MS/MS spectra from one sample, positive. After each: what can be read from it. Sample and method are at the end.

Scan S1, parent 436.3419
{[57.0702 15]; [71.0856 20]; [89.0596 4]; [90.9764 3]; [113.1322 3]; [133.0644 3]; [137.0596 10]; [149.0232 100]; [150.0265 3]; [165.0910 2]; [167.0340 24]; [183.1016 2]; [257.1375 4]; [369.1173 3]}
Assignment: Main product ions: 167.0340 C8H7O4+, 149.0232 C8H5O3+, 137.0596 C8H9O2+, 71.0856 C5H11+, 57.0702 C4H9+. Ion C26H46NO4+, likely [M+NH4]+ of C26H42O4; structure open. Likely class: Benzene and substituted derivatives. (p = 0.90). Eluted at 1.7 min.
Chance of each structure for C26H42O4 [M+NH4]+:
  Dinonyl phthalate, CCCCCCCCCOC(=O)c1ccccc1C(=O)OCCCCCCCCC: 0.11
  Octyl decyl phthalate, CCCCCCCCCCOC(=O)c1ccccc1C(=O)OCCCCCCCC: 0.05
  1-O-heptyl 2-O-undecyl benzene-1,2-dicarboxylate, CCCCCCCCCCCOC(=O)c1ccccc1C(=O)OCCCCCCC: 0.04
  bis(2-ethylheptyl) benzene-1,2-dicarboxylate, CCCCCC(CC)COC(=O)c1ccccc1C(=O)OCC(CC)CCCCC: 0.03
  something else: 0.77

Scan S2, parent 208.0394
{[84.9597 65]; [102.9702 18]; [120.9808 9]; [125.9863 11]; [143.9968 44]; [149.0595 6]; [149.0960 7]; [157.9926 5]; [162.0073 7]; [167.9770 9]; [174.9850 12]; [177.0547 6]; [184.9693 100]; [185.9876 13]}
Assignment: Not annotated. Eluted at 1.9 min.

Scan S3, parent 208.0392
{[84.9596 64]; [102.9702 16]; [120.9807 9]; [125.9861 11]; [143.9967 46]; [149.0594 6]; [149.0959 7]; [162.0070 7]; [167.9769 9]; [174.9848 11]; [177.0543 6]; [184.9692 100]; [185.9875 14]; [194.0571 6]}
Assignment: No annotation. Eluted at 2.1 min.

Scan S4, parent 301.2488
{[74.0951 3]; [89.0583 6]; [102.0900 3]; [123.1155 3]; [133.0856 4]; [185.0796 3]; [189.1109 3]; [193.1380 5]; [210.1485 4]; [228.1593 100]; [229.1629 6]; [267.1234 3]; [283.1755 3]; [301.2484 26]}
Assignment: Not annotated. Eluted at 2.4 min.

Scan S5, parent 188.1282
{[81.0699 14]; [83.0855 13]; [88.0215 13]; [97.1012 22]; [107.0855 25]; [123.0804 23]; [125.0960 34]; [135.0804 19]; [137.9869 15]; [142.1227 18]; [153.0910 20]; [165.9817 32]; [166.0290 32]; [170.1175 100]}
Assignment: Fragment formulas: 170.1175 C9H16NO2+, 125.0960 C8H13O+, 107.0855 C8H11+. The ion is C9H18NO3+. (p = 1.00). Eluted at 2.6 min.

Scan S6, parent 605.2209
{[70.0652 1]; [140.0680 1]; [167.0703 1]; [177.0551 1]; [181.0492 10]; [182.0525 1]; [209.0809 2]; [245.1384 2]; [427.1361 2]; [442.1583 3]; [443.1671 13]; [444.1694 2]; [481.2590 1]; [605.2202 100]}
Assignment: Main product ions: 443.1671 C22H28NaO8+, 427.1361 C21H24NaO8+, 245.1384 C12H21O5+, 209.0809 C11H13O4+, 181.0492 C9H9O4+, 167.0703 C9H11O3+. Ion C28H38NaO13+, likely [M+Na]+ of C28H38O13; structure open. (p = 0.92). Eluted at 2.8 min.
Chance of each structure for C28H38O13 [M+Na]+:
  COc1cc(C2c3cc(OC)c(OC4OC(CO)C(O)C(O)C4O)c(OC)c3CC(CO)C2CO)cc(OC)c1O: 0.14
  COc1cc(C2CC(CO)C(Cc3cc(OC)c(OC4OC(CO)C(O)C(O)C4O)c(OC)c3)O2)cc(OC)c1O: 0.04
  Tortoside B (Manglieside E), COc1cc(C2OCC(Cc3cc(OC)c(OC4OC(CO)C(O)C(O)C4O)c(OC)c3)C2CO)cc(OC)c1O: 0.03
  something else: 0.79

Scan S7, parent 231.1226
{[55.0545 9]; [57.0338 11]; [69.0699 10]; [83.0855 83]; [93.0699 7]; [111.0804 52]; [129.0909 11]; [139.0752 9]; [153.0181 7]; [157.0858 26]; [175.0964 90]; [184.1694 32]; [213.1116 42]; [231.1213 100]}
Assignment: Main product ions: 175.0964 C8H15O4+, 111.0804 C7H11O+, 83.0855 C6H11+. Ion C11H19O5+, likely [M+H]+ of C11H18O5; structure open. (p = 0.80). Eluted at 2.8 min.
Chance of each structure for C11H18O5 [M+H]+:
  8-(oxiran-2-ylmethoxy)-8-oxooctanoic acid, O=C(O)CCCCCCC(=O)OCC1CO1: 0.23
  something else: 0.77

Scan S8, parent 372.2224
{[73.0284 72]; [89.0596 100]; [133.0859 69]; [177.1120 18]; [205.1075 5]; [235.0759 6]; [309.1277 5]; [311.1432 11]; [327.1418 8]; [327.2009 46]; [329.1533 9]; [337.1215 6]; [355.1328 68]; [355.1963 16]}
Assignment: Fragment formulas: 327.2009 C14H31O8+, 133.0859 C6H13O3+, 89.0596 C4H9O2+, 73.0284 C3H5O2+. Ion C15H34NO9+, likely [M+NH4]+ of C15H30O9; structure open. Likely class: Carboxylic acids and derivatives. (p = 0.94). Eluted at 2.9 min.
Chance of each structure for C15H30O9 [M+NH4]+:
  O=C(O)CCOCCOCCOCCOCCOCCOCCO: 0.12
  O=COCCOCCOCCOCCOCCOCCOCCO (in silico): 0.09
  something else: 0.79

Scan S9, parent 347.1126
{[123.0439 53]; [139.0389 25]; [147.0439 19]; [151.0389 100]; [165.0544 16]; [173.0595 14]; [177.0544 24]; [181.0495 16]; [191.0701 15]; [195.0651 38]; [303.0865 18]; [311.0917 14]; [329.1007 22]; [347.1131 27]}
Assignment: Main product ions: 195.0651 C10H11O4+, 151.0389 C8H7O3+, 139.0389 C7H7O3+, 123.0439 C7H7O2+. Ion C18H19O7+, likely [M+H]+ of C18H18O7; structure open. (p = 0.75). Eluted at 2.9 min.

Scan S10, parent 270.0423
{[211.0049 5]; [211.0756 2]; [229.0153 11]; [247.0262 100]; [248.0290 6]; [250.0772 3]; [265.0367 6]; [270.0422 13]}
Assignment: No confident match or formula. Eluted at 2.9 min.

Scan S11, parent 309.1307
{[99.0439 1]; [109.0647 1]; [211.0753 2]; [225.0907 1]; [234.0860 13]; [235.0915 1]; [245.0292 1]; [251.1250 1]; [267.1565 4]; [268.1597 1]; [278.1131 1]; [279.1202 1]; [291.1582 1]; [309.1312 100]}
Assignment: Peaks explained: 279.1202 C13H20NaO5+, 251.1250 C12H20NaO4+, 109.0647 C7H9O+, 99.0439 C5H7O2+. Ion C14H22NaO6+, likely [M+Na]+ of C14H22O6; structure open. Likely class: Benzene and substituted derivatives. (p = 0.98). Eluted at 2.9 min.
Chance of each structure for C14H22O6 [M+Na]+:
  COc1cc(CCCO)cc(OC)c1OC(CO)CO: 0.48
  something else: 0.52

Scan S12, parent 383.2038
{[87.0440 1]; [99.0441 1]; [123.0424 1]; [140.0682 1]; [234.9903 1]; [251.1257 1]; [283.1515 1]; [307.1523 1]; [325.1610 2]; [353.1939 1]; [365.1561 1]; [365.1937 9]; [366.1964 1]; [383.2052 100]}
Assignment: Fragment formulas: 365.1937 C18H30NaO6+, 325.1610 C15H26NaO6+, 283.1515 C13H24NaO5+, 251.1257 C12H20NaO4+. Ion C18H32NaO7+, likely [M+Na]+ of C18H32O7; structure open. (p = 0.95). Eluted at 2.9 min.

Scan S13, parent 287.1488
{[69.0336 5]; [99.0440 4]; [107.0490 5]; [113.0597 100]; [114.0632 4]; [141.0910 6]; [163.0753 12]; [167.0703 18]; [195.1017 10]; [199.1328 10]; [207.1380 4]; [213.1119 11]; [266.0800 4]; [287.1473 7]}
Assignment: Fragments: 213.1119 C11H17O4+, 167.0703 C9H11O3+, 113.0597 C6H9O2+. Tentative composition C14H23O6+. (p = 0.64). Eluted at 3.0 min.
Chance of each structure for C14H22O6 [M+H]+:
  C=C(C)C(=O)OCCOCCOCCOC(=O)C(=C)C: 0.11
  something else: 0.89

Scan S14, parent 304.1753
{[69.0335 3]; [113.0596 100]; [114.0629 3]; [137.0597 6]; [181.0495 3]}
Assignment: Fragments: 137.0597 C8H9O2+, 113.0596 C6H9O2+. The ion is C14H26NO6+. Likely class: Carboxylic acids and derivatives. (p = 0.98). Eluted at 3.0 min.

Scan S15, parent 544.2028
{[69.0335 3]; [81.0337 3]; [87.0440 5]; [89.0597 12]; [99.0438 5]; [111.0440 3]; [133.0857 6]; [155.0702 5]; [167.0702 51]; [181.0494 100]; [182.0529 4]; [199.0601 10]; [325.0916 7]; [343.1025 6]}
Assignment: Peaks explained: 199.0601 C9H11O5+, 181.0494 C9H9O4+, 167.0702 C9H11O3+, 89.0597 C4H9O2+. Ion C24H34NO13+, likely [M+NH4]+ of C24H30O13; structure open. (p = 0.98). Eluted at 3.1 min.
Chance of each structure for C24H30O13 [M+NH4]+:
  COc1cc(C(=O)OCC2OC(Oc3c(OC)cc(CO)cc3OC)C(O)C(O)C2O)cc(OC)c1O (in silico): 0.18
  COc1cc(COC2OC(COC(=O)c3cc(OC)c(O)c(OC)c3)C(O)C(O)C2O)cc(OC)c1O (in silico): 0.03
  something else: 0.79

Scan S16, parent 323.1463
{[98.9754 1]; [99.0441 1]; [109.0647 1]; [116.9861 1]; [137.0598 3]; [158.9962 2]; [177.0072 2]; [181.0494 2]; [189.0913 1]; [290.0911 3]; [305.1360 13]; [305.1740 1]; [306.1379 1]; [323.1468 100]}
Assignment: Main product ions: 305.1360 C15H22NaO5+, 189.0913 C12H13O2+, 181.0494 C9H9O4+, 137.0598 C8H9O2+, 109.0647 C7H9O+, 99.0441 C5H7O2+. Ion C15H24NaO6+, likely [M+Na]+ of C15H24O6; structure open. (p = 0.93). Eluted at 3.1 min.

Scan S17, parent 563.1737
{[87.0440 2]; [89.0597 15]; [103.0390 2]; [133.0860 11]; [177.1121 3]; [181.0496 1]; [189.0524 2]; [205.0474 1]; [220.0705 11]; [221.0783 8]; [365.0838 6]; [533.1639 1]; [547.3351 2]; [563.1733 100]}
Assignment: Fragment formulas: 365.0838 C15H18NaO9+, 221.0783 C10H14NaO4+, 177.1121 C8H17O4+, 133.0860 C6H13O3+, 89.0597 C4H9O2+, 87.0440 C4H7O2+. Ion C25H32NaO13+, likely [M+Na]+ of C25H32O13; structure open. (p = 0.99). Eluted at 3.2 min.

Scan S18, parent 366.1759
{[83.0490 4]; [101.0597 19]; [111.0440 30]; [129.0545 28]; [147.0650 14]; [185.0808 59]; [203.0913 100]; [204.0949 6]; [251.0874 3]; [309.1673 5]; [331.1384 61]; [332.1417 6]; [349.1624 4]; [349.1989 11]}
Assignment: Assigned ions: 331.1384 C15H23O8+, 203.0913 C9H15O5+, 185.0808 C9H13O4+. Ion C15H28NO9+, likely [M+NH4]+ of C15H24O9; structure open. (p = 0.99). Eluted at 3.2 min.
Chance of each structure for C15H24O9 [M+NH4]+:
  O=C(O)CCCCC(=O)OCC(CO)OC(=O)CCCCC(=O)O: 0.30
  O=C(O)CCCCC(=O)OCC(O)COC(=O)CCCCC(=O)O (in silico): 0.10
  something else: 0.60

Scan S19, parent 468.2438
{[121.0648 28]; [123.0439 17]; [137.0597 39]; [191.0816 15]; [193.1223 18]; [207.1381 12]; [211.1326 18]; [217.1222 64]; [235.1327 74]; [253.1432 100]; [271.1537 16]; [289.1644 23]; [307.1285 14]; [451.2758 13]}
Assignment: Assigned ions: 253.1432 C14H21O4+, 235.1327 C14H19O3+, 217.1222 C14H17O2+, 137.0597 C8H9O2+. Ion C20H38NO11+, likely [M+NH4]+ of C20H34O11; structure open. (p = 0.99). Eluted at 3.3 min.

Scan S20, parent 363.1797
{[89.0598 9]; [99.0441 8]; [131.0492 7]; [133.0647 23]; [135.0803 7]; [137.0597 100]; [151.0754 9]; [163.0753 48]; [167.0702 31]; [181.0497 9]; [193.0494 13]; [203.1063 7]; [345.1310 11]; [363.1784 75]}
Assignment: The ion is C20H27O6+. (p = 1.00). Eluted at 3.3 min.

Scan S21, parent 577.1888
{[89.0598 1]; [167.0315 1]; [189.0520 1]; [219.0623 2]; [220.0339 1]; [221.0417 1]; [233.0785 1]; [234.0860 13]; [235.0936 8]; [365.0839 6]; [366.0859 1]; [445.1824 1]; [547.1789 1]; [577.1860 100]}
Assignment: Fragment formulas: 365.0839 C15H18NaO9+, 235.0936 C11H16NaO4+, 219.0623 C10H12NaO4+. Ion C26H34NaO13+, likely [M+Na]+ of C26H34O13; structure open. (p = 0.99). Eluted at 3.4 min.
Chance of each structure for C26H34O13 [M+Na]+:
  COc1cc(C(=O)OCC2OC(Oc3c(OC)cc(CCCO)cc3OC)C(O)C(O)C2O)cc(OC)c1O (in silico): 0.20
  something else: 0.80

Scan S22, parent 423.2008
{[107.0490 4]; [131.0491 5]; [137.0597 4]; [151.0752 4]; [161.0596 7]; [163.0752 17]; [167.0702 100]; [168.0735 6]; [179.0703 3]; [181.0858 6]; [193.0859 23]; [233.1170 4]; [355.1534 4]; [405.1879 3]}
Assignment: Assigned ions: 193.0859 C11H13O3+, 181.0858 C10H13O3+, 167.0702 C9H11O3+, 163.0752 C10H11O2+, 161.0596 C10H9O2+, 131.0491 C9H7O+. The ion is C22H31O8+. Likely class: Dibenzylbutane lignans. (p = 1.00). Eluted at 3.4 min.

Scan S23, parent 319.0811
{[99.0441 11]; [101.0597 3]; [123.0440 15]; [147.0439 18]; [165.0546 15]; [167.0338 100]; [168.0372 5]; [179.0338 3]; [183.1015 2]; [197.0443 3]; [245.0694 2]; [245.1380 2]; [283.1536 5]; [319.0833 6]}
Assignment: Ion C16H15O7+, likely [M+H]+ of C16H14O7; structure open. Likely class: Flavonoids. (p = 0.97). Eluted at 3.4 min.
Chance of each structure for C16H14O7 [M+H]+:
  O=Cc1c(O)cc(O)c2c1OC(c1ccc(O)c(O)c1)C(O)C2: 0.09
  O=Cc1c(O)cc2c(c1O)CC(O)C(c1ccc(O)c(O)c1)O2: 0.08
  something else: 0.83

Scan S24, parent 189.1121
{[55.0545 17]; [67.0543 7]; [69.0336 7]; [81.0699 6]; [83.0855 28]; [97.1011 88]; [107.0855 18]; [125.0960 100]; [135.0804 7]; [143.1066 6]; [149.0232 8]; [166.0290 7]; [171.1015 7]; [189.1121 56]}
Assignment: Assigned ions: 125.0960 C8H13O+, 107.0855 C8H11+, 97.1011 C7H13+, 83.0855 C6H11+. The ion is C9H17O4+. Likely class: Fatty Acyls. May be an in-source fragment. (p = 1.00). Eluted at 3.4 min.

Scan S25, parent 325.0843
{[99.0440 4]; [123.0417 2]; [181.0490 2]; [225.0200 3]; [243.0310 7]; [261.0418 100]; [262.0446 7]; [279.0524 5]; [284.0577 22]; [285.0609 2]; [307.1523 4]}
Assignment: Unknown. Eluted at 3.5 min.

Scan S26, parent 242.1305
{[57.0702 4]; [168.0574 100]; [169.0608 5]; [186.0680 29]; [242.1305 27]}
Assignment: Fragments: 186.0680 C9H13ClNO+, 168.0574 C9H11ClN+, 57.0702 C4H9+. [M+H]+ of C13H20ClNO: threo-Dihydrobupropion, CC(NC(C)(C)C)C(O)c1cccc(Cl)c1. Likely class: Benzene and substituted derivatives. (p = 0.97). Eluted at 3.5 min.
Chance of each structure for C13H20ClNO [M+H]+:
  threo-Dihydrobupropion, CC(NC(C)(C)C)C(O)c1cccc(Cl)c1: 0.97
  something else: 0.03

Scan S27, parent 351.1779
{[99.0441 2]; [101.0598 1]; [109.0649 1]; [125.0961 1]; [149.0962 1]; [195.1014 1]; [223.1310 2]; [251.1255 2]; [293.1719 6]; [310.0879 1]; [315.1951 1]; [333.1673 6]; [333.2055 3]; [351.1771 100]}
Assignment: Fragments: 333.1673 C17H26NaO5+, 293.1719 C15H26NaO4+, 251.1255 C12H20NaO4+, 223.1310 C11H20NaO3+, 149.0962 C10H13O+, 99.0441 C5H7O2+. Ion C17H28NaO6+, likely [M+Na]+ of C17H28O6; structure open. (p = 0.90). Eluted at 3.6 min.

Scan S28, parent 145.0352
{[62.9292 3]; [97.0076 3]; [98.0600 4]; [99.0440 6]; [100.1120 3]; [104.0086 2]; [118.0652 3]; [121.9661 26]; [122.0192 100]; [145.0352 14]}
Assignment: Unassigned. Eluted at 3.6 min.

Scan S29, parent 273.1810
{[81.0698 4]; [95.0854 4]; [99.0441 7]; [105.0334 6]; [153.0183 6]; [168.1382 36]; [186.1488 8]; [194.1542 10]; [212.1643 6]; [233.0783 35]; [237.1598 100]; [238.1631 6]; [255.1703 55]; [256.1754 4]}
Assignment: Main product ions: 255.1703 C13H23N2O3+, 237.1598 C13H21N2O2+, 168.1382 C10H18NO+. Tentative composition C13H25N2O4+. (p = 0.62). Eluted at 3.7 min.

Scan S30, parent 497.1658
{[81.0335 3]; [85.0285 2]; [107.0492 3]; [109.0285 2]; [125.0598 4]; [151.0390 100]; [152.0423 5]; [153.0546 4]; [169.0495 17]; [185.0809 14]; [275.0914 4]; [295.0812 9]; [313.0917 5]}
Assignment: Main product ions: 313.0917 C14H17O8+, 295.0812 C14H15O7+, 185.0809 C9H13O4+, 169.0495 C8H9O4+, 153.0546 C8H9O3+, 151.0390 C8H7O3+. The ion is C23H29O12+. Likely class: Tannins. (p = 1.00). Eluted at 3.7 min.

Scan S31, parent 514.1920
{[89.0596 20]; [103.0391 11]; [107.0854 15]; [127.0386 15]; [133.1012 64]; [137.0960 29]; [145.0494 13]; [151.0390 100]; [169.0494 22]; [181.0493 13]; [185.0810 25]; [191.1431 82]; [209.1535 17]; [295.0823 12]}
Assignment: Main product ions: 191.1431 C13H19O+, 151.0390 C8H7O3+, 133.1012 C10H13+. The ion is C23H32NO12+. (p = 0.99). Eluted at 3.7 min.

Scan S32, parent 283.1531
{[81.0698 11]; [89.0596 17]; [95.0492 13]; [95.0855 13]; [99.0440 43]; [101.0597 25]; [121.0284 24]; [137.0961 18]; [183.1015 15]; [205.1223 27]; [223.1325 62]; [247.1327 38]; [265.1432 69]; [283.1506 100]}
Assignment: Unknown. Eluted at 3.7 min.

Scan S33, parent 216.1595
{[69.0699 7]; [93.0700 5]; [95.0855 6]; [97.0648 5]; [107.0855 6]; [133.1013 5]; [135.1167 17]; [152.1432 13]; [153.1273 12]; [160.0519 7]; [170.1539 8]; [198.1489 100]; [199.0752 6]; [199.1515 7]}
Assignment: Assigned ions: 198.1489 C11H20NO2+, 153.1273 C10H17O+, 152.1432 C10H18N+, 135.1167 C10H15+. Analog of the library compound (CCCC(C)CC(CN)CC(=O)O); mass difference +27.9949, +CO. Likely C11H21NO3, observed as [M+H]+. The formula is firmer than the structure. Eluted at 3.8 min.

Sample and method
Source given for the study: built environment
MS platform: Q Exactive
Extract: 50% ethanol
Material: metal surface swab
Setting: research building
Surface location: building_door_handle
Method: C18 positive ESI Q Exactive Plus
Project: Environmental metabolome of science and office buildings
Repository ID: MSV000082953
